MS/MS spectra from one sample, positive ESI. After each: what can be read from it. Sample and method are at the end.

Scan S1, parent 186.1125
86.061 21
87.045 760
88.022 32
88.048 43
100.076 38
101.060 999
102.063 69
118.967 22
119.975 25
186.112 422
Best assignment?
Fragment formulas: 101.060 C5H9O2+, 87.045 C4H7O2+. The ion is C9H16NO3+. (p = 0.99). Retention 272 s.

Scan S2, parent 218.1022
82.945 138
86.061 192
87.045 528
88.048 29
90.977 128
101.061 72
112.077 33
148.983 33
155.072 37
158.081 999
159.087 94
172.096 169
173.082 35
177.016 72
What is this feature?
Main product ions: 172.096 C8H14NO3+, 158.081 C7H12NO3+, 87.045 C4H7O2+, 86.061 C4H8NO+. C9H16NO5+; most likely C9H15NO5 as [M+H]+. No structure assigned. Likely class: Carboxylic acids and derivatives. (p = 0.96). Retention 342 s.
Chance of each structure for C9H15NO5 [M+H]+: 11% 2-[2-acetyloxyethyl(formyl)amino]ethyl acetate, CC(=O)OCCN(C=O)CCOC(C)=O | 89% none of these

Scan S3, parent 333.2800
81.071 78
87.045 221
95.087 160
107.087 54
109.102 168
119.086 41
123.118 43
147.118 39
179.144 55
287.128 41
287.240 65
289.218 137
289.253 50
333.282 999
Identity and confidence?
No confident match or formula. Retention 250 s.

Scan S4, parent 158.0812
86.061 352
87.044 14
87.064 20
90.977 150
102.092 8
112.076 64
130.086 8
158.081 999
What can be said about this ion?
Fragments: 112.076 C6H10NO+, 87.044 C4H7O2+, 86.061 C4H8NO+. The ion is C7H12NO3+. (p = 1.00). Retention 295 s.

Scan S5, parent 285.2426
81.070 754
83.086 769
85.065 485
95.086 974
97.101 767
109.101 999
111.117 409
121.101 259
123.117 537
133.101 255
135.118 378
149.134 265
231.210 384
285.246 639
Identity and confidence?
Main product ions: 109.101 C8H13+, 97.101 C7H13+, 95.086 C7H11+, 83.086 C6H11+. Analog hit: FA 16:1 | [M+H]+ | delta +30.0106 | +CH2O. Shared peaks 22, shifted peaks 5. Likely C17H32O3, observed as [M+H]+. The link is tentative. Retention 214 s.

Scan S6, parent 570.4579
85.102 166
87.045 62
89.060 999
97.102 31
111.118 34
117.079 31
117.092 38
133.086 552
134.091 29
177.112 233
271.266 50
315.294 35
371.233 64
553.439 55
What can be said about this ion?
Main product ions: 177.112 C8H17O4+, 133.086 C6H13O3+, 89.060 C4H9O2+. C29H64NO9+; most likely C29H60O9 as [M+NH4]+. No structure assigned. Likely class: Organooxygen compounds. (p = 0.93). Retention 238 s.
Chance of each structure for C29H60O9 [M+NH4]+: 26% CCCCCCCCCCCC(C)OCCOCCOCCOCCOCCOCCOCCOCCO | 14% CCCCCCCCCCCCCOCCOCCOCCOCCOCCOCCOCCOCCO | 4% CCCCCCCCCCC(CC)OCCOCCOCCOCCOCCOCCOCCOCCO (in silico) | 3% CCCCCCC(CCCCCC)OCCOCCOCCOCCOCCOCCOCCOCCO (in silico) | 53% none of these

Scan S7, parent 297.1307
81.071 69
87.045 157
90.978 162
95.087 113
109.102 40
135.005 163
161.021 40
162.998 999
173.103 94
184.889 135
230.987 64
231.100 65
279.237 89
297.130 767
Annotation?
Not annotated. Retention 343 s.

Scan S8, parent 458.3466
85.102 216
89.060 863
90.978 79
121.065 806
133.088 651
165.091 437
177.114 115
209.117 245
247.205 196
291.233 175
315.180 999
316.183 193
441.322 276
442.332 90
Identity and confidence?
Fragment formulas: 315.180 C16H27O6+, 165.091 C10H13O2+, 121.065 C8H9O+. The ion is C25H48NO6+. Likely class: Benzene and substituted derivatives. (p = 1.00). Retention 221 s.

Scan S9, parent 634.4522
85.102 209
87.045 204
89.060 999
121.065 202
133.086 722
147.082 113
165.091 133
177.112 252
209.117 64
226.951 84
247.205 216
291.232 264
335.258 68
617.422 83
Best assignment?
Peaks explained: 133.086 C6H13O3+, 89.060 C4H9O2+. [M+NH4]+, C33H60O10, CCCCCCCCCc1ccc(OCCOCCOCCOCCOCCOCCOCCOCCOCCO)cc1, Nonoxynol-9 [level 2]. Class: Benzenoids > Phenol ethers. Retention 217 s.

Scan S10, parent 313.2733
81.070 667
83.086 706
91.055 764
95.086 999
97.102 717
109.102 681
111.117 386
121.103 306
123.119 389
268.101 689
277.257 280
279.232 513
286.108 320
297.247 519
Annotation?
Fragments: 97.102 C7H13+, 95.086 C7H11+, 91.055 C7H7+, 83.086 C6H11+. The ion is C19H37O3+. (p = 1.00). Retention 234 s.

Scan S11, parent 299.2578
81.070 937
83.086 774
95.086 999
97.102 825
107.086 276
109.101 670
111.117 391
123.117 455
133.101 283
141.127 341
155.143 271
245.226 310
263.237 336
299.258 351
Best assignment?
Peaks explained: 123.117 C9H15+, 109.101 C8H13+, 97.102 C7H13+, 95.086 C7H11+, 83.086 C6H11+, 81.070 C6H9+. The ion is C18H35O3+. (p = 1.00). Retention 228 s.

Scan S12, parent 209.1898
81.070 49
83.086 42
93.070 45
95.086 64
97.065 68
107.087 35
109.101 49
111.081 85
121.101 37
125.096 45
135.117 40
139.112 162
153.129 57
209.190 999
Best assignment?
Assigned ions: 139.112 C9H15O+, 111.081 C7H11O+, 97.065 C6H9O+, 95.086 C7H11+. Formula only (level 4): ion C14H25O+; adduct uncertain. Retention 224 s.

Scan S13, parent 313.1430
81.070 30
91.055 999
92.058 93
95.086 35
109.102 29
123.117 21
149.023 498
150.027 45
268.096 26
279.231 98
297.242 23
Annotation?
Fragments: 149.023 C8H5O3+, 91.055 C7H7+. Benzyl butyl phthalate, CCCCOC(=O)c1ccccc1C(=O)OCc1ccccc1 or a close isomer (C19H20O4, [M+H]+). Likely class: Benzene and substituted derivatives. (p = 0.91). Retention 216 s.
Chance of each structure for C19H20O4 [M+H]+: 91% Benzyl butyl phthalate, CCCCOC(=O)c1ccccc1C(=O)OCc1ccccc1 | 9% none of these

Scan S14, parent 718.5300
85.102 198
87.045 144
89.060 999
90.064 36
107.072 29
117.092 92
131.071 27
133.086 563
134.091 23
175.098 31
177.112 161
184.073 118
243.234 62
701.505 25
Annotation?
Main product ions: 133.086 C6H13O3+, 89.060 C4H9O2+. C35H76NO13+; most likely C35H72O13 as [M+NH4]+. No structure assigned. Likely class: Organooxygen compounds. (p = 0.96). Retention 211 s.
Chance of each structure for C35H72O13 [M+NH4]+: 48% CCCCCCCCCCCOCCOCCOCCOCCOCCOCCOCCOCCOCCOCCOCCOCCO | 52% none of these

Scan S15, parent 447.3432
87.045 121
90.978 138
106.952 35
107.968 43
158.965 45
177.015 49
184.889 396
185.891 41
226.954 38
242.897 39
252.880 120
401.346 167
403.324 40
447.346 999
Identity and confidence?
Unassigned. Retention 312 s.

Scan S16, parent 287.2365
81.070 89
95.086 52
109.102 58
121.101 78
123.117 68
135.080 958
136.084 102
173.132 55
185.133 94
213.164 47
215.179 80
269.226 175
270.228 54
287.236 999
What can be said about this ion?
Fragment formulas: 269.226 C20H29+, 185.133 C14H17+, 135.080 C9H11O+. The ion is C20H31O+. (p = 1.00). Retention 267 s.

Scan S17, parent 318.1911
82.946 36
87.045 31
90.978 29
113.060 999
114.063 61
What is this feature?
C15H28NO6+; most likely C15H24O6 as [M+NH4]+. No structure assigned. (p = 0.96). Retention 327 s.
Chance of each structure for C15H24O6 [M+NH4]+: 25% 2-[2-(2-prop-2-enoyloxypropoxy)propoxy]propyl prop-2-enoate, C=CC(=O)OCC(C)OCC(C)OCC(C)OC(=O)C=C | 13% C=CC(=O)OCC(C)OCC(C)OC(C)COC(=O)C=C | 8% C=CC(=O)OC(C)COCC(C)OCC(C)OC(=O)C=C | 3% C=CC(=O)OCC(C)OC(C)COCC(C)OC(=O)C=C | 3% 3-[3-(3-prop-2-enoyloxypropoxy)propoxy]propyl prop-2-enoate, C=CC(=O)OCCCOCCCOCCCOC(=O)C=C | 48% none of these

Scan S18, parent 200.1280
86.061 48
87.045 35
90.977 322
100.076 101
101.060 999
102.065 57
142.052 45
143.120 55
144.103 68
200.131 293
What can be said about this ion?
Fragment formulas: 101.060 C5H9O2+, 100.076 C5H10NO+. The ion is C10H18NO3+. (p = 0.98). Retention 307 s.

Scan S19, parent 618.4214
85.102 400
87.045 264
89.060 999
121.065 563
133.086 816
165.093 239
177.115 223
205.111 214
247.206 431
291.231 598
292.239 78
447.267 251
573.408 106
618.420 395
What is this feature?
Main product ions: 291.231 C19H31O2+, 133.086 C6H13O3+, 121.065 C8H9O+, 89.060 C4H9O2+. The ion is C32H60NO10+. (p = 0.98). Retention 233 s.

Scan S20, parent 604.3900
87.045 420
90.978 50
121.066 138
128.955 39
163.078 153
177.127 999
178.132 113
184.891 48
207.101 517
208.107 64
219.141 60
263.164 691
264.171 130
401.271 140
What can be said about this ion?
No confident match or formula. Retention 306 s.

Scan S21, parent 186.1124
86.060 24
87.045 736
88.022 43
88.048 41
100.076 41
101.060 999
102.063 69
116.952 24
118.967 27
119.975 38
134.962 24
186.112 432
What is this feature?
Fragments: 101.060 C5H9O2+, 87.045 C4H7O2+. The ion is C9H16NO3+. (p = 0.99). Retention 248 s.

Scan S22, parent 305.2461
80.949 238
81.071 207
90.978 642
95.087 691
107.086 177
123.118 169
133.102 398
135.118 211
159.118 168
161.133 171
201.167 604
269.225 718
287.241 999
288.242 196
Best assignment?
No confident match or formula. Retention 318 s.

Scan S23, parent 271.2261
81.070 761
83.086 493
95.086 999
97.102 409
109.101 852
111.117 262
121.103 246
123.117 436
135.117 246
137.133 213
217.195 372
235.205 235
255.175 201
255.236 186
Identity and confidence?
Peaks explained: 109.101 C8H13+, 95.086 C7H11+, 83.086 C6H11+, 81.070 C6H9+. C16H31O3+; most likely C16H30O3 as [M+H]+. No structure assigned. (p = 0.91). Retention 213 s.

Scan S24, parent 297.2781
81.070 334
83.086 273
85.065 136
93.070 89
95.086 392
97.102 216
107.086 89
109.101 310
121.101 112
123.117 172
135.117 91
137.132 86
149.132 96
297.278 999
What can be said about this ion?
Assigned ions: 109.101 C8H13+, 95.086 C7H11+, 83.086 C6H11+, 81.070 C6H9+. C19H37O2+; most likely C19H36O2 as [M+H]+. No structure assigned. (p = 0.80). Retention 251 s.

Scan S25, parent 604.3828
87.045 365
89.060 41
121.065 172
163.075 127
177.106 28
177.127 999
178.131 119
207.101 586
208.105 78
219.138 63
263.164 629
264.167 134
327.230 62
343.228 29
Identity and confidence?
Assigned ions: 263.164 C16H23O3+, 177.127 C12H17O+. Cc1cc(CCC(=O)OCCOCCOCCOC(=O)CCc2cc(C)c(O)c(C(C)(C)C)c2)cc(C(C)(C)C)c1O or a close isomer (C34H50O8, [M+NH4]+). Likely class: Benzene and substituted derivatives. (p = 0.94). Retention 224 s.
Chance of each structure for C34H50O8 [M+NH4]+: 43% Cc1cc(CCC(=O)OCCOCCOCCOC(=O)CCc2cc(C)c(O)c(C(C)(C)C)c2)cc(C(C)(C)C)c1O | 57% none of these

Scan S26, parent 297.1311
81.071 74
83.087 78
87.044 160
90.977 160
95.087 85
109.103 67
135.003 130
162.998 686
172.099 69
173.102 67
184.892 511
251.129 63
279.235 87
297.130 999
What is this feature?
No confident match or formula. Retention 320 s.

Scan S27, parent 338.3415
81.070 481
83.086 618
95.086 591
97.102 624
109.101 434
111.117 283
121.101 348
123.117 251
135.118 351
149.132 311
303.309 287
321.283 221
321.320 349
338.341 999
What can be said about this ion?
Fragment formulas: 97.102 C7H13+, 95.086 C7H11+, 83.086 C6H11+, 81.070 C6H9+. The ion is C22H44NO+. Likely class: Fatty Acyls. (p = 1.00). Retention 244 s.

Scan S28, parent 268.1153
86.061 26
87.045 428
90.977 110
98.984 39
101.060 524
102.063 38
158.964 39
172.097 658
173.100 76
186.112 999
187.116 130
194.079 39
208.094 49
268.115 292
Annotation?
The ion is C11H19NNaO5+. This ion alone may not settle the call. (p = 0.96). Retention 293 s.

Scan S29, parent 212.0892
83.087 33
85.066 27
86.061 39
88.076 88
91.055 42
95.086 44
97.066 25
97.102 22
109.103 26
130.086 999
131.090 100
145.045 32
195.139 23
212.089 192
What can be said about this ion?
Fragments: 130.086 C6H12NO2+, 95.086 C7H11+, 91.055 C7H7+, 88.076 C4H10NO+. C8H15NNaO4+; most likely C8H15NO4 as [M+Na]+. No structure assigned. Likely class: Carboxylic acids and derivatives. (p = 0.92). Retention 271 s.
Chance of each structure for C8H15NO4 [M+Na]+: 20% CC(=O)OCCN(CCO)C(C)=O (in silico) | 4% 2-(2-acetyloxyethylamino)ethyl acetate, CC(=O)OCCNCCOC(C)=O | 76% none of these

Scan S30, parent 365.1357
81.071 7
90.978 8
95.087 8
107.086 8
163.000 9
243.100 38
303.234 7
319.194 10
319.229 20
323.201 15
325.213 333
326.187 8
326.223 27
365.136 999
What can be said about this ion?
No confident match or formula. Retention 213 s.

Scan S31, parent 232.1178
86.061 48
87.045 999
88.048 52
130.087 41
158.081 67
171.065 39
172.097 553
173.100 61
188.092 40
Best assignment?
Peaks explained: 172.097 C8H14NO3+, 158.081 C7H12NO3+, 130.087 C6H12NO2+, 87.045 C4H7O2+, 86.061 C4H8NO+. C10H18NO5+; most likely C10H17NO5 as [M+H]+. No structure assigned. Likely class: Carboxylic acids and derivatives. (p = 0.98). Retention 225 s.
Chance of each structure for C10H17NO5 [M+H]+: 32% 2-[acetyl(2-acetyloxyethyl)amino]ethyl acetate, CC(=O)OCCN(CCOC(C)=O)C(C)=O | 68% none of these

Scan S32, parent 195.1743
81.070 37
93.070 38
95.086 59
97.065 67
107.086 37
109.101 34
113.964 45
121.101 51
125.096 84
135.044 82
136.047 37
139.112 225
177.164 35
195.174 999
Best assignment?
Main product ions: 139.112 C9H15O+, 125.096 C8H13O+, 121.101 C9H13+, 97.065 C6H9O+, 95.086 C7H11+, 93.070 C7H9+. C13H23O+; most likely C13H22O as [M+H]+. No structure assigned. (p = 0.92). Retention 212 s.

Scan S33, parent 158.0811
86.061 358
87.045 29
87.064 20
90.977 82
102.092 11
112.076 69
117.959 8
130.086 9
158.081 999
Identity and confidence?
Peaks explained: 112.076 C6H10NO+, 87.045 C4H7O2+, 86.061 C4H8NO+. The ion is C7H12NO3+. (p = 1.00). Retention 253 s.

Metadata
Mass spectrometer: Q-Exactive
Preparation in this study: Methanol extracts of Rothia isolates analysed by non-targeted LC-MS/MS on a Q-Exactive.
Run type: medium control
Extract: methanol
Project: Rothia Isolates
Accession: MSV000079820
